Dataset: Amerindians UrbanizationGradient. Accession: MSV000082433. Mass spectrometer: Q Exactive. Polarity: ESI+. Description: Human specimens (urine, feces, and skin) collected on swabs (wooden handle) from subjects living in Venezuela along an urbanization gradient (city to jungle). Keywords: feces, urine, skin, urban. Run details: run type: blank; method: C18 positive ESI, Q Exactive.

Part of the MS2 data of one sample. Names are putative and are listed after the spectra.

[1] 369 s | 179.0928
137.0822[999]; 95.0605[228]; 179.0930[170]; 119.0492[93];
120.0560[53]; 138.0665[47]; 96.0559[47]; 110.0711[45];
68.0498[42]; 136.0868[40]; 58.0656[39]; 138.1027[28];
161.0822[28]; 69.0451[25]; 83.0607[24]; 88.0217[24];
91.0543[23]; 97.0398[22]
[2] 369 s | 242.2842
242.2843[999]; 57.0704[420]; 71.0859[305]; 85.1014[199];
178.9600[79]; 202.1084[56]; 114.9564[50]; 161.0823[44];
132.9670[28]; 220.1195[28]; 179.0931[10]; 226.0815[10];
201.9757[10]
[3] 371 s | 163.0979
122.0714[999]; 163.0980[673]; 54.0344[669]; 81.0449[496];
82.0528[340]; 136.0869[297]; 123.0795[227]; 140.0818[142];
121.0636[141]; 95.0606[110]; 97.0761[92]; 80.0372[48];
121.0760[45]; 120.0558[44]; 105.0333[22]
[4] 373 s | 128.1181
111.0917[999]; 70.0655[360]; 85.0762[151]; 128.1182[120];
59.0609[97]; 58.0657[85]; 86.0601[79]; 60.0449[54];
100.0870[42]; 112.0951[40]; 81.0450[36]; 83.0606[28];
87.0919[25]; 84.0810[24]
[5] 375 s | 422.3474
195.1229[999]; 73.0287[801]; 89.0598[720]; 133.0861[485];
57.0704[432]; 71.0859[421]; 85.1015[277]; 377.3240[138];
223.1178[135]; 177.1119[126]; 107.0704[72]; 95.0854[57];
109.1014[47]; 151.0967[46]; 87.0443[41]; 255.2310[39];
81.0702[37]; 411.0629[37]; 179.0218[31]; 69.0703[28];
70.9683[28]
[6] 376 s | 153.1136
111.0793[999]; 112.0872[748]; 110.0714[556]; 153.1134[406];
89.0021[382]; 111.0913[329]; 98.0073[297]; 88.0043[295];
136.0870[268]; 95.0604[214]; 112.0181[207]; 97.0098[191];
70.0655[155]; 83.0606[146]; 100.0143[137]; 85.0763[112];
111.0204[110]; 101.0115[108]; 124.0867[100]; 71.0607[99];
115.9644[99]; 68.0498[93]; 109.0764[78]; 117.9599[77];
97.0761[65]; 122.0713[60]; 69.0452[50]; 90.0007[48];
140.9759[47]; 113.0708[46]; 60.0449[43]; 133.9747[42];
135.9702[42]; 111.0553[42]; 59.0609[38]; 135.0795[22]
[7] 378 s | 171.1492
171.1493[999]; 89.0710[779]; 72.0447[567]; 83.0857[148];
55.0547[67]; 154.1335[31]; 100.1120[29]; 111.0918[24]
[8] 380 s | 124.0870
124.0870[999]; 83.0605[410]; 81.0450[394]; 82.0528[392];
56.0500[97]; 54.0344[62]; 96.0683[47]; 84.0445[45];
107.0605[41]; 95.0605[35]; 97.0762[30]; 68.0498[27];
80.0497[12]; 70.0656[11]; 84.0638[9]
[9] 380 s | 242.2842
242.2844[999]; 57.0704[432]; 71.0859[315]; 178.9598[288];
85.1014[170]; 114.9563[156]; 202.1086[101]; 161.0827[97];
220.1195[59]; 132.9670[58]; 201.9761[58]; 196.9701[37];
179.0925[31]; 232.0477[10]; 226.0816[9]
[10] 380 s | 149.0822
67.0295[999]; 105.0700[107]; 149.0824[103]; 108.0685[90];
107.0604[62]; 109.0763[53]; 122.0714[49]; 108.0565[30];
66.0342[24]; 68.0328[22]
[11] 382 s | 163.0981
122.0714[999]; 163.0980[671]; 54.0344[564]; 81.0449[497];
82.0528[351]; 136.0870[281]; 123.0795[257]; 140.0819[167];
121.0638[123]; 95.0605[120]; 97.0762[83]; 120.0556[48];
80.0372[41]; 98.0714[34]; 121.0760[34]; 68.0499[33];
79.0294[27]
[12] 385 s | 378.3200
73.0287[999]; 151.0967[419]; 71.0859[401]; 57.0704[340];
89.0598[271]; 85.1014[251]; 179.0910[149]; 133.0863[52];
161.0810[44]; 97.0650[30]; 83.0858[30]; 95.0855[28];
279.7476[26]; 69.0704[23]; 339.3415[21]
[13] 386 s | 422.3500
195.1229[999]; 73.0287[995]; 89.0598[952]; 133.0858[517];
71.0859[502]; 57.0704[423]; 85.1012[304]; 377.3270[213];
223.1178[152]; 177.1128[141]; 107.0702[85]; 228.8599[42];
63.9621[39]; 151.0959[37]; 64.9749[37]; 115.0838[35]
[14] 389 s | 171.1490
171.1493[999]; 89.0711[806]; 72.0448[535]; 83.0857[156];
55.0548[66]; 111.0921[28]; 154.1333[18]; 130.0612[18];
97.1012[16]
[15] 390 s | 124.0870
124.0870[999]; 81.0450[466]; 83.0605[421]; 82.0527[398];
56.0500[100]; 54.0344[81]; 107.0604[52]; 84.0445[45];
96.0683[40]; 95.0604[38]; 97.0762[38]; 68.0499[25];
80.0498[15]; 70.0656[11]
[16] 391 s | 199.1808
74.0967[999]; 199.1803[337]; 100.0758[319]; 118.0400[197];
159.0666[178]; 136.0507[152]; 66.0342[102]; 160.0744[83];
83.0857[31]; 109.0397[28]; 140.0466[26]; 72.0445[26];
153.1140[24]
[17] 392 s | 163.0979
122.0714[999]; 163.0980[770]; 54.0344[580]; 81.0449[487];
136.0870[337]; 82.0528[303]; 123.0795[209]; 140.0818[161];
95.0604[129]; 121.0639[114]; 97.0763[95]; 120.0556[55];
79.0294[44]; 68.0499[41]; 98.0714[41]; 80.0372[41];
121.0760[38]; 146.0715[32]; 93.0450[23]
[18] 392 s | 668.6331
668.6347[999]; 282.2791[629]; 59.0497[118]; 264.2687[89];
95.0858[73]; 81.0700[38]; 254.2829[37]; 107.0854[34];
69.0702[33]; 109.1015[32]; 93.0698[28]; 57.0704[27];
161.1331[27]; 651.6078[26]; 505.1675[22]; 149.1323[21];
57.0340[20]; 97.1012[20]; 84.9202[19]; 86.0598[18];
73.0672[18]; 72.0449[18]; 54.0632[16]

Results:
1 (179.0928): Ion formula C8H11N4O+; adduct and structure open. (p = 0.99)
2 (242.2842): Ion formula C16H36N+; adduct and structure open. (p = 1.00)
3 (163.0979): Ion formula C8H11N4+; adduct and structure open.
4 (128.1181): Ion formula C6H14N3+; adduct and structure open.
Possible structures for C6H13N3 [M+H]+ (probability): 2-(2-methyl-4,5-dihydroimidazol-1-yl)ethanamine, CC1=NCCN1CCN 0.10; something else 0.90
5 (422.3474): Ion C22H48NO6+, likely [M+NH4]+ of C22H44O6; structure open.
Possible structures for C22H44O6 [M+NH4]+ (probability): CCCCCCCCCCCCCOCCOCCOCCOCCOC=O (in silico) 0.20; something else 0.80
6 (153.1136): Ion formula C7H13N4+; adduct and structure open. (p = 1.00)
7 (171.1492): Ion C9H19N2O+, likely [M+H]+ of C9H18N2O; structure open.
Possible structures for C9H18N2O [M+H]+ (probability): 3-Cyclohexyl-1,1-dimethylurea, CN(C)C(=O)NC1CCCCC1 0.28; something else 0.72
8 (124.0870): Ion formula C6H10N3+; adduct and structure open. (p = 1.00)
9 (242.2842): Ion formula C16H36N+; adduct and structure open. Class: Organonitrogen compounds.
10 (149.0822): Ion formula C7H9N4+; adduct and structure open.
11 (163.0981): Fragment formulas: 122.0714 C6H8N3+, 81.0449 C4H5N2+, 54.0344 C3H4N+. Ion formula C8H11N4+; adduct and structure open. (p = 1.00)
12 (378.3200): Ion C20H44NO5+, likely [M+NH4]+ of C20H40O5; structure open. (p = 0.97).
Possible structures for C20H40O5 [M+NH4]+ (probability): CCCCCCCCCCCCCOCCOCCOCCOC=O (in silico) 0.17; something else 0.83
13 (422.3500): Assigned ions: 195.1229 C8H19O5+, 73.0287 C3H5O2+, 71.0859 C5H11+. Ion C22H48NO6+, likely [M+NH4]+ of C22H44O6; structure open. Class: Carboxylic acids and derivatives. (p = 0.94).
Possible structures for C22H44O6 [M+NH4]+ (probability): CCCCCCCCCCCCCOCCOCCOCCOCCOC=O (in silico) 0.20; something else 0.80
14 (171.1490): Ion C9H19N2O+, likely [M+H]+ of C9H18N2O; structure open.
Possible structures for C9H18N2O [M+H]+ (probability): 3-Cyclohexyl-1,1-dimethylurea, CN(C)C(=O)NC1CCCCC1 0.28; something else 0.72
15 (124.0870): Assigned ions: 83.0605 C4H7N2+, 81.0450 C4H5N2+. Ion formula C6H10N3+; adduct and structure open. (p = 1.00)
16 (199.1808): Ion C11H23N2O+, likely [M+H]+ of C11H22N2O; structure open. Class: Organic carbonic acids and derivatives.
Possible structures for C11H22N2O [M+H]+ (probability): 3-cyclohexyl-1,1-diethylurea, CCN(CC)C(=O)NC1CCCCC1 0.42; 3-(cyclopentylmethyl)-1,1-diethylurea, CCN(CC)C(=O)NCC1CCCC1 0.05; something else 0.53
17 (163.0979): Ion formula C8H11N4+; adduct and structure open.
18 (668.6331): Precursor ion composition C45H82NO2+; no structure assigned.
